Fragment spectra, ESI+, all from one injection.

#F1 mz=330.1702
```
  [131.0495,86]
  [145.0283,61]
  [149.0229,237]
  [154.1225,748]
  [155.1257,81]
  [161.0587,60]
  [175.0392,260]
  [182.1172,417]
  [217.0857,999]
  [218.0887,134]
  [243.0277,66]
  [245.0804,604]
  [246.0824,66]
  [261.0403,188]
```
Likely formula C19H23NO4 ([M+H]+, ion C19H24NO4+). Observed at 5.7 min.
Fragment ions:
- 245.0804 C14H13O4+ (C5H11N lost)
- 217.0857 C13H13O3+
- 182.1172 C10H16NO2+
- 175.0392 C10H7O3+
- 161.0587 C10H9O2+
- 154.1225 C9H16NO+
- 149.0229 C8H5O3+
- 145.0283 C9H5O2+
- 131.0495 C9H7O+

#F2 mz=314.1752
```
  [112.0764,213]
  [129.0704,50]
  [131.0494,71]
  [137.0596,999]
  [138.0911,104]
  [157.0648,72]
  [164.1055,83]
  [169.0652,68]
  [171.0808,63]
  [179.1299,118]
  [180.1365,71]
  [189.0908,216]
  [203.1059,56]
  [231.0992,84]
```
The ion is C19H24NO3+. Observed at 5.8 min.
Fragment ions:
- 203.1059 C13H15O2+
- 189.0908 C12H13O2+
- 179.1299 C11H17NO+•
- 171.0808 C12H11O+
- 169.0652 C12H9O+
- 157.0648 C11H9O+
- 138.0911 C8H12NO+
- 137.0596 C8H9O2+
- 131.0494 C9H7O+
- 129.0704 C10H9+
- 112.0764 C6H10NO+

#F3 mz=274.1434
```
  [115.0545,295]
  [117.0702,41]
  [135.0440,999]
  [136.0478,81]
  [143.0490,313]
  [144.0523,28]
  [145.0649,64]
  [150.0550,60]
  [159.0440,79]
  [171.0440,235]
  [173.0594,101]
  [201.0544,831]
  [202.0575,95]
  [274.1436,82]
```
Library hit: Piperlonguminine; C16H19NO3; [M+H]+; CC(C)CNC(=O)C=CC=Cc1ccc2c(c1)OCO2. No standard was run, so an isomer is possible. Observed at 5.9 min.
Fragment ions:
- 274.1436 precursor
- 201.0544 C12H9O3+ (piece *C(=O)C=CC=Cc1ccc2c(c1)OCO2)
- 173.0594 C11H9O2+ (piece *C=CC=Cc1ccc2c(c1)OCO2)
- 171.0440 C11H7O2+
- 159.0440 C10H7O2+
- 150.0550 C8H8NO2+
- 145.0649 C10H9O+
- 143.0490 C10H7O+
- 135.0440 C8H7O2+
- 117.0702 C9H9+
- 115.0545 C9H7+

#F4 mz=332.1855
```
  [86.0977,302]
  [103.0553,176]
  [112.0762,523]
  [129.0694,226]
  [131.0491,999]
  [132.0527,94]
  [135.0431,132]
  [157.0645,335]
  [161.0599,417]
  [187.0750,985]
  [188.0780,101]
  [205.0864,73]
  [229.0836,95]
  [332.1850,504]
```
The ion is C19H26NO4+. Class: Benzodioxoles. Observed at 5.9 min.
Fragment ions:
- 332.1850 precursor
- 205.0864 C12H13O3+
- 187.0750 C12H11O2+
- 161.0599 C10H9O2+
- 157.0645 C11H9O+
- 135.0431 C8H7O2+
- 131.0491 C9H7O+
- 129.0694 C10H9+
- 112.0762 C6H10NO+

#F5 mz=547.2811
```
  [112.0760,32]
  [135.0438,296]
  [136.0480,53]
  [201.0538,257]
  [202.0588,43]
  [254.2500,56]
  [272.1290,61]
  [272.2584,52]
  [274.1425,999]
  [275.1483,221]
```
The ion is C32H39N2O6+. Observed at 5.9 min.
Fragment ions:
- 274.1425 C16H20NO3+
- 272.1290 C16H18NO3+
- 201.0538 C12H9O3+
- 135.0438 C8H7O2+

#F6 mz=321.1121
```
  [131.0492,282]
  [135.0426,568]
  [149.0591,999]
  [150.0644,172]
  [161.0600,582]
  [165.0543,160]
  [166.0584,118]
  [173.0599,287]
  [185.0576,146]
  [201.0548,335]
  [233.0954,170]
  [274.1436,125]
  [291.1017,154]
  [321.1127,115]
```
The ion is C20H17O4+. Observed at 5.9 min.
Fragment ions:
- 321.1127 precursor
- 291.1017 C19H15O3+ (CH2O lost)
- 233.0954 C17H13O+ (C3H4O3 lost)
- 201.0548 C12H9O3+
- 173.0599 C11H9O2+
- 165.0543 C9H9O3+
- 161.0600 C10H9O2+
- 149.0591 C9H9O2+
- 131.0492 C9H7O+

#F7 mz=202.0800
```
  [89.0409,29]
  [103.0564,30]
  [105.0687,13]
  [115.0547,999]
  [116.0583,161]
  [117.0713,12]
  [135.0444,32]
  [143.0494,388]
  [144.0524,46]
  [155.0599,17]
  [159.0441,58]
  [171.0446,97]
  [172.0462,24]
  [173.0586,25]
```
Not annotated. Observed at 6.0 min.

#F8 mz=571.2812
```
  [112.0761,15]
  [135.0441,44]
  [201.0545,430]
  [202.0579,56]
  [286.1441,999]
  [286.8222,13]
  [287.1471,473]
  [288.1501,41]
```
The ion is C34H39N2O6+. Observed at 6.0 min.
Fragment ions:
- 286.1441 C17H20NO3+
- 201.0545 C12H9O3+
- 135.0441 C8H7O2+

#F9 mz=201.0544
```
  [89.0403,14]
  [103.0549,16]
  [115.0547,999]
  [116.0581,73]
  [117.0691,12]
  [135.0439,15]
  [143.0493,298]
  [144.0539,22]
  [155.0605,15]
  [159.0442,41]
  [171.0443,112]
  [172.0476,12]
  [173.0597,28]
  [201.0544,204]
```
The ion is C12H9O3+. Class: Benzodioxoles. Possibly an in-source product of F8. Observed at 6.0 min.
Fragment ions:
- 201.0544 precursor
- 171.0443 C11H7O2+ (CH2O lost)
- 159.0442 C10H7O2+ (C2H2O lost)
- 143.0493 C10H7O+ (C2H2O2 lost)
- 115.0547 C9H7+ (C3H2O3 lost)

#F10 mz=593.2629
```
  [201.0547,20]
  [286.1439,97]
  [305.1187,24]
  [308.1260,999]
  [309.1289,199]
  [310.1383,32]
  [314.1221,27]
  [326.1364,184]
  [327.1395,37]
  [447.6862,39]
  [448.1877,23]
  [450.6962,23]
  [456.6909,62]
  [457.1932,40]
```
The ion is C34H38N2NaO6+. Observed at 6.1 min.
Fragment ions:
- 457.1932 C31H25N2O2+
- 326.1364 C17H21NNaO4+
- 308.1260 C17H19NNaO3+
- 286.1439 C17H20NO3+

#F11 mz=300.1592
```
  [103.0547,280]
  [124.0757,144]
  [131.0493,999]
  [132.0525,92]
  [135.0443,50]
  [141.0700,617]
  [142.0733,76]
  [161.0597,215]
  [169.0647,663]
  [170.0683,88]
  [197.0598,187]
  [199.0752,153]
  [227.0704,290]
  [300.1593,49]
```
Likely formula C18H21NO3 ([M+H]+, ion C18H22NO3+). Observed at 6.1 min.
Fragment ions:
- 300.1593 precursor
- 227.0704 C14H11O3+ (C4H11N lost)
- 199.0752 C13H11O2+
- 197.0598 C13H9O2+
- 169.0647 C12H9O+
- 161.0597 C10H9O2+
- 141.0700 C11H9+
- 135.0443 C8H7O2+
- 131.0493 C9H7O+
- 124.0757 C7H10NO+
- 103.0547 C8H7+
Ranked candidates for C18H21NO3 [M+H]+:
- CC(C)CNC(=O)C=CC=CC=Cc1ccc2c(c1)OCO2 (in silico): 19%
- other: 81%

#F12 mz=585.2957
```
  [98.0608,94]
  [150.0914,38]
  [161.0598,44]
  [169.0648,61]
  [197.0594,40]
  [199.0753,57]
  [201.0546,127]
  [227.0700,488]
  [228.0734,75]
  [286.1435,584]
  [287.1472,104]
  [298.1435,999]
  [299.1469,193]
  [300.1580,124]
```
The ion is C35H41N2O6+. Class: Benzodioxoles. Observed at 6.1 min.
Fragment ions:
- 300.1580 C18H22NO3+
- 298.1435 C18H20NO3+
- 286.1435 C17H20NO3+
- 227.0700 C14H11O3+
- 201.0546 C12H9O3+
- 199.0753 C13H11O2+
- 197.0594 C13H9O2+
- 169.0648 C12H9O+
- 161.0598 C10H9O2+
- 98.0608 C5H8NO+

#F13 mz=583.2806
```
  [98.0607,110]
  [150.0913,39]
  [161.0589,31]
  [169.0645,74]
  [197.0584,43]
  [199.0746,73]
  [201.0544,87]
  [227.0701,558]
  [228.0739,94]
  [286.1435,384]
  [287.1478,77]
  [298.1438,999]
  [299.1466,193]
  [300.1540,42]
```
The ion is C35H39N2O6+. Observed at 6.1 min.
Fragment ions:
- 298.1438 C18H20NO3+
- 286.1435 C17H20NO3+
- 227.0701 C14H11O3+
- 201.0544 C12H9O3+
- 199.0746 C13H11O2+
- 169.0645 C12H9O+
- 98.0607 C5H8NO+

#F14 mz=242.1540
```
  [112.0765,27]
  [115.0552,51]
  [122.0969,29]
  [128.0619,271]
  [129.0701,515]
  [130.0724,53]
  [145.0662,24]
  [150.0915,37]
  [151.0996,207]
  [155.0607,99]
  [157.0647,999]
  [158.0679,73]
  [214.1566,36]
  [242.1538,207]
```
The ion is C16H20NO+. Class: Piperidines. Observed at 6.2 min.
Fragment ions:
- 242.1538 precursor
- 157.0647 C11H9O+ (C5H11N lost)
- 151.0996 C9H13NO+•
- 129.0701 C10H9+
- 128.0619 C10H8+•
- 115.0552 C9H7+

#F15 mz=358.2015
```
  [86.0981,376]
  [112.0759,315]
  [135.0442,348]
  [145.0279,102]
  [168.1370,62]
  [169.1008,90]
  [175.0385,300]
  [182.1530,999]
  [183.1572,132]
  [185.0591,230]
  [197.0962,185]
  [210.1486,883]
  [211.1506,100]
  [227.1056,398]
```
The ion is C21H28NO4+. Observed at 6.2 min.
Fragment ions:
- 227.1056 C15H15O2+
- 210.1486 C12H20NO2+
- 197.0962 C14H13O+
- 185.0591 C12H9O2+
- 182.1530 C11H20NO+
- 175.0385 C10H7O3+
- 169.1008 C13H13+
- 145.0279 C9H5O2+
- 135.0442 C8H7O2+
- 112.0759 C6H10NO+

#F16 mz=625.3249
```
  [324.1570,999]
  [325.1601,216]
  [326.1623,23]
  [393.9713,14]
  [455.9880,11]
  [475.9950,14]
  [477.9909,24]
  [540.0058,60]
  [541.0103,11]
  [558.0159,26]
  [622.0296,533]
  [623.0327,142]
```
Unassigned. Observed at 6.2 min.

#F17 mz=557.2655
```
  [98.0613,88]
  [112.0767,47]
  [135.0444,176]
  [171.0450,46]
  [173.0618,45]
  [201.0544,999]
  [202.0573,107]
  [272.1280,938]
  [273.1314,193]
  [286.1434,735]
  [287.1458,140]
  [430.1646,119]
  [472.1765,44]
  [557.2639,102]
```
Likely formula C33H36N2O6 ([M+H]+, ion C33H37N2O6+). Observed at 6.4 min.
Fragment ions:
- 557.2639 precursor
- 472.1765 C28H26NO6+ (C5H11N lost)
- 430.1646 C26H24NO5+
- 286.1434 C17H20NO3+
- 272.1280 C16H18NO3+
- 201.0544 C12H9O3+
- 135.0444 C8H7O2+
Ranked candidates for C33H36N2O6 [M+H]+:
- O=C(C=CC1C(c2ccc3c(c2)OCO3)C(C=CC(=O)N2CCCC2)C1c1ccc2c(c1)OCO2)N1CCCCC1 (in silico): 14%
- Dipiperamide C, O=C(C1C(C=Cc2ccc3c(c2)OCO3)C(C=Cc2ccc3c(c2)OCO3)C1C(=O)N1CCCC1)N1CCCCC1: 6%
- O=C(C1C=CC(c2ccc3c(c2)OCO3)C(C(=O)N2CCCC2)C1C=Cc1ccc2c(c1)OCO2)N1CCCCC1 (in silico): 3%
- other: 77%

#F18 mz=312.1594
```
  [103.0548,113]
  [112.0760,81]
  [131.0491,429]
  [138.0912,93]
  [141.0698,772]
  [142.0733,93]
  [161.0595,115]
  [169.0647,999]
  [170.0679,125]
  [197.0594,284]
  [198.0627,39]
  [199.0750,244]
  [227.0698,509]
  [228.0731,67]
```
The ion is C19H22NO3+. Observed at 6.5 min.
Fragment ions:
- 227.0698 C14H11O3+ (C5H11N lost)
- 199.0750 C13H11O2+
- 197.0594 C13H9O2+
- 169.0647 C12H9O+
- 161.0595 C10H9O2+
- 141.0698 C11H9+
- 138.0912 C8H12NO+
- 131.0491 C9H7O+
- 112.0760 C6H10NO+
- 103.0548 C8H7+

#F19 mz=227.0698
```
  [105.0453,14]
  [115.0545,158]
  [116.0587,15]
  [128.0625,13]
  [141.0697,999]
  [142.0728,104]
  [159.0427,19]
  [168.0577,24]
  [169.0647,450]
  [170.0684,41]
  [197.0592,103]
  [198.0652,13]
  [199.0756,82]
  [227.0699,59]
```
The ion is C14H11O3+. Observed at 6.5 min.
Fragment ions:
- 227.0699 precursor
- 199.0756 C13H11O2+ (CO lost)
- 197.0592 C13H9O2+ (CH2O lost)
- 169.0647 C12H9O+ (C2H2O2 lost)
- 141.0697 C11H9+ (C3H2O3 lost)
- 115.0545 C9H7+

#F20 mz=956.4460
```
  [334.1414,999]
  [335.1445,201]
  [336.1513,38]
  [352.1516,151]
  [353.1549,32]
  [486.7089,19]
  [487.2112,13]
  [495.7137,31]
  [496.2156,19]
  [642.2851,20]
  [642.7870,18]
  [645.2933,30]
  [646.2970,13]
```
No annotation. Observed at 6.5 min.

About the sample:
Source given for the study: food metagenome
Mass spectrometer: maXis
Method: dilution 5x
Extract: ethanol
Project: GFOP - Food - Plate16 fruit/veg
